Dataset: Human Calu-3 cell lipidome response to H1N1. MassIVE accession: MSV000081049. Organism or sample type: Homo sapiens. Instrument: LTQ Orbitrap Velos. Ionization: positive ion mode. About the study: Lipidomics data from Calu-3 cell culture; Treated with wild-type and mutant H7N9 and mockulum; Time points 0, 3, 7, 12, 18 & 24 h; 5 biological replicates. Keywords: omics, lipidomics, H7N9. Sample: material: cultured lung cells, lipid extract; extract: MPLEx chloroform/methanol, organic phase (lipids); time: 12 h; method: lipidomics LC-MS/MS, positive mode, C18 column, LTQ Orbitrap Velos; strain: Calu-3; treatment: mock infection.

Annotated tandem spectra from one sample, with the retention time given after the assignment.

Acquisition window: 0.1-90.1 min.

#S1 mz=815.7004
1) m/z 184.0718 (100)
2) m/z 185.1047 (8) (C5H18N2O3P+)
3) m/z 363.3557 (4)
4) m/z 373.2698 (5)
5) m/z 470.8200 (5)
6) m/z 499.6003 (6)
7) m/z 501.4949 (5)
8) m/z 531.5859 (4) (C38H75+)
9) m/z 551.7295 (5)
10) m/z 559.6129 (11)
11) m/z 573.6012 (7)
12) m/z 649.6870 (5) (C44H89O2+ loss of C3H7N2O4P)
13) m/z 674.6389 (8)
14) m/z 699.7823 (7)
15) m/z 737.4401 (6)
16) m/z 741.6808 (8)
17) m/z 755.7820 (10)
18) m/z 756.6924 (10)
19) m/z 757.3597 (14)
20) m/z 771.7799 (5)
21) m/z 773.0640 (6)
22) m/z 779.5450 (4)
23) m/z 783.7955 (5)
24) m/z 785.1418 (5)
25) m/z 788.9780 (4)
26) m/z 797.7838 (48)
27) m/z 798.7638 (16)
28) m/z 799.5582 (5)
Interpretation: sphingomyelin; SM 42:1;O2; C47H95N2O6P; [M+H]+. RT = 83.33 min

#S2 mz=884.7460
1) m/z 184.0738 (100) (C5H15NO4P+)
2) m/z 185.0203 (7) (C4H10O6P+)
3) m/z 504.5137 (6) (C34H66NO+)
4) m/z 599.7990 (5)
5) m/z 600.6243 (7)
6) m/z 602.4818 (5)
7) m/z 618.5134 (7)
8) m/z 628.5259 (6)
9) m/z 697.9808 (8)
10) m/z 736.9417 (4)
11) m/z 821.3541 (4)
12) m/z 823.2186 (6)
13) m/z 824.5426 (13)
14) m/z 826.0176 (15)
15) m/z 826.8744 (11)
16) m/z 840.2712 (4)
17) m/z 855.0024 (5)
18) m/z 866.4004 (6)
19) m/z 867.1497 (9)
20) m/z 867.8464 (11)
21) m/z 875.4565 (6)
Interpretation: Level 3: PC O-44:2 | C52H102NO7P | [M+H]+. RT = 79.36 min

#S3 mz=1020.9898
1) m/z 95.0856 (13) (C7H11+)
2) m/z 97.1013 (8) (C7H13+)
3) m/z 109.1012 (10) (C8H13+)
4) m/z 111.1168 (5) (C8H15+)
5) m/z 123.1169 (7) (C9H15+)
6) m/z 663.6279 (100) (C43H83O4+)
7) m/z 719.6897 (41) (C47H91O4+)
Interpretation: [M+NH4]+ of TG 62:0, C65H126O6 (rule-based lipid annotation). RT = 74.88 min

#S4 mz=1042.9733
1) m/z 95.0856 (32) (C7H11+)
2) m/z 97.1012 (20) (C7H13+)
3) m/z 107.0849 (5) (C8H11+)
4) m/z 109.1012 (24) (C8H13+)
5) m/z 111.1166 (11) (C8H15+)
6) m/z 121.1014 (13) (C9H13+)
7) m/z 123.1168 (14) (C9H15+)
8) m/z 125.1339 (5)
9) m/z 135.1167 (19) (C10H15+)
10) m/z 137.1328 (5) (C10H17+)
11) m/z 149.1319 (7) (C11H17+)
12) m/z 247.2426 (6) (C18H31+)
13) m/z 265.2520 (22) (C18H33O+)
14) m/z 293.2829 (11) (C20H37O+)
15) m/z 321.3144 (5) (C22H41O+)
16) m/z 349.3463 (9) (C24H45O+)
17) m/z 377.3759 (15) (C26H49O+)
18) m/z 603.5357 (17) (C39H71O4+)
19) m/z 631.5652 (56) (C41H75O4+)
20) m/z 659.5963 (32) (C43H79O4+)
21) m/z 661.6194 (7)
22) m/z 674.6186 (4)
23) m/z 687.6269 (26) (C45H83O4+)
24) m/z 715.6603 (56) (C47H87O4+)
25) m/z 741.6741 (5) (C49H89O4+)
26) m/z 743.6905 (100) (C49H91O4+)
27) m/z 769.7028 (7)
Interpretation: Best ion formula, uncertain: C67H128NO6+. RT = 73.66 min

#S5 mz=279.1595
1) m/z 95.0855 (32) (C7H11+ loss of C9H12O4)
2) m/z 97.1013 (9) (C7H13+ loss of C9H10O4)
3) m/z 105.0711 (10)
4) m/z 107.0861 (15) (C8H11+ loss of C8H12O4)
5) m/z 109.1017 (17) (C8H13+ loss of C8H10O4)
6) m/z 116.9685 (9)
7) m/z 119.0846 (10) (C9H11+ loss of C7H12O4)
8) m/z 121.1012 (24) (C9H13+ loss of C7H10O4)
9) m/z 123.0805 (23) (C8H11O+ loss of C8H12O3)
10) m/z 123.1170 (15) (C9H15+ loss of C7H8O4)
11) m/z 125.0963 (12) (C8H13O+ loss of C8H10O3)
12) m/z 129.9445 (8)
13) m/z 135.0811 (11) (C9H11O+ loss of C7H12O3)
14) m/z 135.1170 (21) (C10H15+ loss of C6H8O4)
15) m/z 137.0956 (14) (C9H13O+ loss of C7H10O3)
16) m/z 149.0232 (100) (C8H5O3+ loss of C8H18O)
17) m/z 179.0081 (10)
18) m/z 191.1037 (12)
19) m/z 201.0461 (81)
20) m/z 205.9735 (34)
21) m/z 206.9757 (10)
22) m/z 207.9693 (14)
23) m/z 218.9071 (11)
24) m/z 219.0555 (68)
25) m/z 222.9754 (34)
26) m/z 224.9801 (10)
27) m/z 258.9167 (8)
28) m/z 261.1983 (12)
Interpretation: The ion is C16H23O4+. Estimated probability 0.97. RT = 82.00 min

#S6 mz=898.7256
1) m/z 184.0740 (100) (C5H15NO4P+)
2) m/z 392.3867 (5)
3) m/z 583.0720 (6)
4) m/z 586.6714 (5)
5) m/z 599.6769 (13)
6) m/z 601.6572 (23)
7) m/z 603.5753 (5)
8) m/z 608.4114 (5)
9) m/z 618.6927 (5) (C43H88N+)
10) m/z 713.6133 (7)
11) m/z 756.7477 (6)
12) m/z 768.8429 (8)
13) m/z 786.8792 (11)
14) m/z 810.8547 (6)
15) m/z 836.5901 (8)
16) m/z 837.4172 (6)
17) m/z 838.6515 (11)
18) m/z 840.8572 (6)
19) m/z 855.2744 (6)
20) m/z 857.4525 (6)
21) m/z 859.0807 (11)
22) m/z 862.7496 (10)
23) m/z 863.8799 (6)
24) m/z 865.1007 (11)
25) m/z 870.4811 (6)
26) m/z 881.0374 (66)
27) m/z 881.9092 (91)
28) m/z 889.0723 (6)
Interpretation: Lipid: PC 44:2 (C52H100NO8P, [M+H]+). RT = 76.96 min
